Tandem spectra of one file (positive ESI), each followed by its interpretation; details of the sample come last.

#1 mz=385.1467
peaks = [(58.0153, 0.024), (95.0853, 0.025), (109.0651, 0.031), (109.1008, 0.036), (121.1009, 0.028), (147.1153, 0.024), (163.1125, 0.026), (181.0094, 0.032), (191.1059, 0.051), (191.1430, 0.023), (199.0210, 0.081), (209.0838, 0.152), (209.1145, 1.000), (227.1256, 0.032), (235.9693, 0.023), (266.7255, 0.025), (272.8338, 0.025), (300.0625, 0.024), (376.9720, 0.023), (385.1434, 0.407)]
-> C16H26NaO9+; most likely C16H26O9 as [M+Na]+. No structure assigned. Observed at 11.3 min.

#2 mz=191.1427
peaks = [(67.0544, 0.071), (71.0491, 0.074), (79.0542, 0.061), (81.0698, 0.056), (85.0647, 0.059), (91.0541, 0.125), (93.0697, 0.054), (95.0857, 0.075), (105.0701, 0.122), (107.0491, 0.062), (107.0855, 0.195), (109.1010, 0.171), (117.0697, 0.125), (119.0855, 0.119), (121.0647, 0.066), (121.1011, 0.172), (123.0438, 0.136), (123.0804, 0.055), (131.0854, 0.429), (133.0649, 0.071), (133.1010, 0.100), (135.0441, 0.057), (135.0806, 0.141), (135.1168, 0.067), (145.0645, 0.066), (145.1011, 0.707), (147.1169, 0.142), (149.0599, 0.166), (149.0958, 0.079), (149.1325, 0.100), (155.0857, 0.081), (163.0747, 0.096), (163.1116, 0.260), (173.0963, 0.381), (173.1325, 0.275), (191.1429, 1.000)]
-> Composition C13H19O+; not identified further. Observed at 11.3 min.

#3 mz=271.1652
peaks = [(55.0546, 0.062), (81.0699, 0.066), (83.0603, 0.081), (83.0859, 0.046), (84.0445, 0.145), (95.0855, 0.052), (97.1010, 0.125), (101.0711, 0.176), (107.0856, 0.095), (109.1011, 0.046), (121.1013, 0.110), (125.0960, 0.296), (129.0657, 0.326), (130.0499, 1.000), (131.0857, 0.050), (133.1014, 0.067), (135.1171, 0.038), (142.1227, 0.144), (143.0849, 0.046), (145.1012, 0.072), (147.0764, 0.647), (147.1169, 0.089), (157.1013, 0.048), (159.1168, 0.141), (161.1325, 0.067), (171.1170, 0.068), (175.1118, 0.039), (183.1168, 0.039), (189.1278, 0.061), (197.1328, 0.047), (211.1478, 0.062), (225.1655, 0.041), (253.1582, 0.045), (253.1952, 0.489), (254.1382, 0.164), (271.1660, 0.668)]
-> Composition C13H23N2O4+; not identified further. Class: Carboxylic acids and derivatives. Observed at 11.3 min.

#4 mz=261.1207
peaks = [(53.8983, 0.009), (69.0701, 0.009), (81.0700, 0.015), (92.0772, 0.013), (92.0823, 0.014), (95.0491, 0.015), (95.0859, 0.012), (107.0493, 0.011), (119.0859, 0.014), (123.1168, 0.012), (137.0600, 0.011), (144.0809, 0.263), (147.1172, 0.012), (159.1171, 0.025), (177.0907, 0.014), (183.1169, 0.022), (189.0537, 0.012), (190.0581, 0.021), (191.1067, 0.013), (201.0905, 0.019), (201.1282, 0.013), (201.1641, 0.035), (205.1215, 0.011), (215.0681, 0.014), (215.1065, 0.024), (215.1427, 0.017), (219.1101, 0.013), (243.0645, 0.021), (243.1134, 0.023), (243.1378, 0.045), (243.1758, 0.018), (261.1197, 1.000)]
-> C12H18N2NaO3+; most likely C12H18N2O3 as [M+Na]+. No structure assigned. Class: Carboxylic acids and derivatives. This ion alone may not settle the call. Observed at 11.3 min.

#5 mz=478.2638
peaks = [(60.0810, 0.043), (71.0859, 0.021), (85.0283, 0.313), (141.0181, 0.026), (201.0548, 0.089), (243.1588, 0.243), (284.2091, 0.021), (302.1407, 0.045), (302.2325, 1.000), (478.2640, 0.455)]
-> Level 4: C22H40NO10+. Observed at 11.3 min.

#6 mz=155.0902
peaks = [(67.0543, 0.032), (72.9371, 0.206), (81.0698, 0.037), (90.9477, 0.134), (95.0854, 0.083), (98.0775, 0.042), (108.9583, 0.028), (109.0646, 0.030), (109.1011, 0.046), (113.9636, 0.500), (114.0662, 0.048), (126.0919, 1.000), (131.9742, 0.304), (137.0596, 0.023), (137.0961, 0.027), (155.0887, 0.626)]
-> Unknown. Observed at 11.3 min.

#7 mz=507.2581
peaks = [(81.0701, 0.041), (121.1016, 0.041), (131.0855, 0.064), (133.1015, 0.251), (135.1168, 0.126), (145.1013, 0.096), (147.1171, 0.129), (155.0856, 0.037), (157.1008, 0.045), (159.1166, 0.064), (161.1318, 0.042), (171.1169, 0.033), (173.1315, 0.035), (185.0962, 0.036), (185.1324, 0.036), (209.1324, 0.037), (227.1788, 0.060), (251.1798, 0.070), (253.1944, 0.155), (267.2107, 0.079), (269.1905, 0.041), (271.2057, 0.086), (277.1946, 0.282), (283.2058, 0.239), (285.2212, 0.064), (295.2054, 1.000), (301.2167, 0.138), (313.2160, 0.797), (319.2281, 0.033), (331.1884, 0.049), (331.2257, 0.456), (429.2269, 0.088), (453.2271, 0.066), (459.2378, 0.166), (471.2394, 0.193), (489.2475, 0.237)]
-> Composition C27H39O9+; not identified further. Class: Steroids and steroid derivatives. Observed at 11.3 min.

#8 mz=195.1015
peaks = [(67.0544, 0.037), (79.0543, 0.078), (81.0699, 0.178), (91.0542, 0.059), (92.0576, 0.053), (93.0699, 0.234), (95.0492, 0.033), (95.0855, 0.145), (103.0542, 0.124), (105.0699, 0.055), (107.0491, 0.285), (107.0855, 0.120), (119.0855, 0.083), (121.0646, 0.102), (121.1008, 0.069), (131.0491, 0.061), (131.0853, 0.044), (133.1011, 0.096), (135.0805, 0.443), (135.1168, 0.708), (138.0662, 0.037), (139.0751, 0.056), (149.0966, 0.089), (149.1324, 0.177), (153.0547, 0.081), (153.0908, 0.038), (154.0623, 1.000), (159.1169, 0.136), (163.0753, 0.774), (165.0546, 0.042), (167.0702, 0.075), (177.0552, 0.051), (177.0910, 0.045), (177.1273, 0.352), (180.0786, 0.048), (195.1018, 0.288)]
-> Composition C11H15O3+; not identified further. Observed at 11.3 min.

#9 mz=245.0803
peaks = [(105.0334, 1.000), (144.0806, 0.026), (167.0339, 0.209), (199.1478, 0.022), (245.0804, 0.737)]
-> Composition C14H13O4+; not identified further. Observed at 11.3 min.

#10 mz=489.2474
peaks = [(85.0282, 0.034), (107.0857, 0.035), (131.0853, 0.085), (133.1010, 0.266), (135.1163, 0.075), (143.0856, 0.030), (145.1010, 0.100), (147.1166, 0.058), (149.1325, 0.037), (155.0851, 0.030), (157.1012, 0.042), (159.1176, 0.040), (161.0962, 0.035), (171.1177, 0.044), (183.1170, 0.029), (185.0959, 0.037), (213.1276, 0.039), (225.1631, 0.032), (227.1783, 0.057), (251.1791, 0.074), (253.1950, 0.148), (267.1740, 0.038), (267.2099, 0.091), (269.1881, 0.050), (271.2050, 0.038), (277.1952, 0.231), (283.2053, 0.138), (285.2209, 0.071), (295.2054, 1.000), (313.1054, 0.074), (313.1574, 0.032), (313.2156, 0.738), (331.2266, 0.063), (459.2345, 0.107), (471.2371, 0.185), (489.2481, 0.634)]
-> Composition C27H37O8+; not identified further. Class: Steroids and steroid derivatives. Observed at 11.3 min.
Structure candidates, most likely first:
CC12CC(=O)C3C(CCC4CC(O)CCC43C)C1CCC2C(=O)COC1OC(C(=O)O)C(O)C(O)C1O as [M+H-2H2O]+ (0.13)
C#CC1(OC2OC(C(=O)O)C(O)C(O)C2O)CCC2C3CCC4=CC(=O)CCC4C3CCC21CC as [M+H]+ (0.03)
CC12CC(=O)C3C(CCC4CC(OC5OC(C(=O)O)C(O)C(O)C5O)CCC43C)C1CCC2C(=O)CO as [M+H-2H2O]+ (0.03)
none of these (0.81)

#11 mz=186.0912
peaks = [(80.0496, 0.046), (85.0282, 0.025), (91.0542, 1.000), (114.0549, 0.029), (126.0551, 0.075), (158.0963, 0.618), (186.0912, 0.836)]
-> Composition C12H12NO+; not identified further. Observed at 11.4 min.

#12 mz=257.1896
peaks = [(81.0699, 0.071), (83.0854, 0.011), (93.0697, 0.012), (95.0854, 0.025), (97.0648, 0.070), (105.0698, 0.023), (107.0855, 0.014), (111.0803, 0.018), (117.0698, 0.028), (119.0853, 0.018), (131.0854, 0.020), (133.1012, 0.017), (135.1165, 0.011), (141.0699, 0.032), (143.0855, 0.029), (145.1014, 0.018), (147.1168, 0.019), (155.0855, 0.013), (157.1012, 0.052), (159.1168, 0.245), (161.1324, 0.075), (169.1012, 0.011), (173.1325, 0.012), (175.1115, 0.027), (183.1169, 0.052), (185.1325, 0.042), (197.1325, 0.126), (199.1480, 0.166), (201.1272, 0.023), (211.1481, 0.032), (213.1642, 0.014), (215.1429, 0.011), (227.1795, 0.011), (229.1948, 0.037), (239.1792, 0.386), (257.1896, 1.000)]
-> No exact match. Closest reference: Dehydroepiandrosterone, CC12CCC3C(CC=C4CC(O)CCC43C)C1CCC2=O ([M+H-H2O]+ 271.2056), shifted by -14.0157 (-CH2). 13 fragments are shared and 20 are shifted. Ion formula C18H25O+. Treat the relationship as a lead only. Observed at 11.4 min.

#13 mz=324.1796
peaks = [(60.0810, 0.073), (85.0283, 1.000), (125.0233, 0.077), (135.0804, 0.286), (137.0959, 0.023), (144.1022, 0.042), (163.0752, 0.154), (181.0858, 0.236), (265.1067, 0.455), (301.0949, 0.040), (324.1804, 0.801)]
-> Composition C17H26NO5+; not identified further. Class: Fatty Acyls. Observed at 11.4 min.

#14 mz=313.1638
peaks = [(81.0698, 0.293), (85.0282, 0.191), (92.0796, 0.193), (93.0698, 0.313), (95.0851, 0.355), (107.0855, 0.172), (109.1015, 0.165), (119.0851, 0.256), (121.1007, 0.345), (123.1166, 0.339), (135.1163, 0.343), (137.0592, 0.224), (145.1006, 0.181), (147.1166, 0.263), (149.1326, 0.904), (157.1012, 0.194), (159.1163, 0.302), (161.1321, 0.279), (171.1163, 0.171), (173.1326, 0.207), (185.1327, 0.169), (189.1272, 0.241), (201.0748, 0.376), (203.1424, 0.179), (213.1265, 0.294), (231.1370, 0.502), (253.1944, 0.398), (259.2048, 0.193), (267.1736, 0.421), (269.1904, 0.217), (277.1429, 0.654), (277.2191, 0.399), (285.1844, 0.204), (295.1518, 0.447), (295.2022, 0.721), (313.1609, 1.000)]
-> Composition C16H25O6+; not identified further. Observed at 11.4 min.

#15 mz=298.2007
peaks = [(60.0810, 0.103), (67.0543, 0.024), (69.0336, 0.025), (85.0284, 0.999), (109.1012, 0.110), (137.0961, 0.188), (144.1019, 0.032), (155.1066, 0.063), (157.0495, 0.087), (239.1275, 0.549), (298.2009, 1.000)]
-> Level 3: CAR 9:2 | C16H27NO4 | [M+H]+. Double-bond position and branching are not determined. Observed at 11.4 min.

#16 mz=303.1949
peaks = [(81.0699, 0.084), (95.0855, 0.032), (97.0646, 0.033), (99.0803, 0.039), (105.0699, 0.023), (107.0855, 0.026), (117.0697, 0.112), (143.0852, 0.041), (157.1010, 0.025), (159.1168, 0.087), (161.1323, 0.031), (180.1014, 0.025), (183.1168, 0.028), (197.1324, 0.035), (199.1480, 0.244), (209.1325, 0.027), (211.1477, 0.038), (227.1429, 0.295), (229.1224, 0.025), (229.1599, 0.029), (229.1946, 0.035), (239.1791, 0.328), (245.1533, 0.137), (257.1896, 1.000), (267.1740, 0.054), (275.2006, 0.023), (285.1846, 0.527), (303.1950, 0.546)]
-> Level 3: related to the [M+H]+ ion of parthenolide, C=C1C(=O)OC2C1CCC(C)=CCCC1(C)OC21, with +C4H6 (+54.0470 Da). (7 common, 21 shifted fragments) Formula C19H26O3, [M+H]+. The formula is firmer than the structure. Observed at 11.4 min.

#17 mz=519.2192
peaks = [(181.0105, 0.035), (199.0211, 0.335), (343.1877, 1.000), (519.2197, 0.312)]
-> C25H36NaO10+; most likely C25H36O10 as [M+Na]+. No structure assigned. Observed at 11.4 min.

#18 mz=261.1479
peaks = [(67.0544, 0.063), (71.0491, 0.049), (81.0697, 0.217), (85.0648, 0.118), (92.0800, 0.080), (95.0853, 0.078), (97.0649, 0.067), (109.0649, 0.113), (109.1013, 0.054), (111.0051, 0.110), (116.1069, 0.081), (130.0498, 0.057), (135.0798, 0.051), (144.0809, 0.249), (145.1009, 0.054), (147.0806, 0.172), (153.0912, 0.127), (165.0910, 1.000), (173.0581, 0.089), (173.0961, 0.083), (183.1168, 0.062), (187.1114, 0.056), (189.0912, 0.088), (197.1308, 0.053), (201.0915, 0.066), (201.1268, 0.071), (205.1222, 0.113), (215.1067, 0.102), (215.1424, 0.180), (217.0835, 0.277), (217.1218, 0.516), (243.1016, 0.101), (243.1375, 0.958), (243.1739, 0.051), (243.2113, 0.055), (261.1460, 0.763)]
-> Unknown. Observed at 11.4 min.

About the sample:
Organism or sample type: Homo sapiens
Preparation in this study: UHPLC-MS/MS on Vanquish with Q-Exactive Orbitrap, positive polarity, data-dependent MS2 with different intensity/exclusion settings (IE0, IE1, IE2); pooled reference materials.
Run details: method: LC-MS/MS positive, data-dependent MS2 setting IE1; material: urine; treatment: smokers
Title: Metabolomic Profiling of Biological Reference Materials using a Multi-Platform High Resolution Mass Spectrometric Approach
Tags: Metabolomics, Biofluid
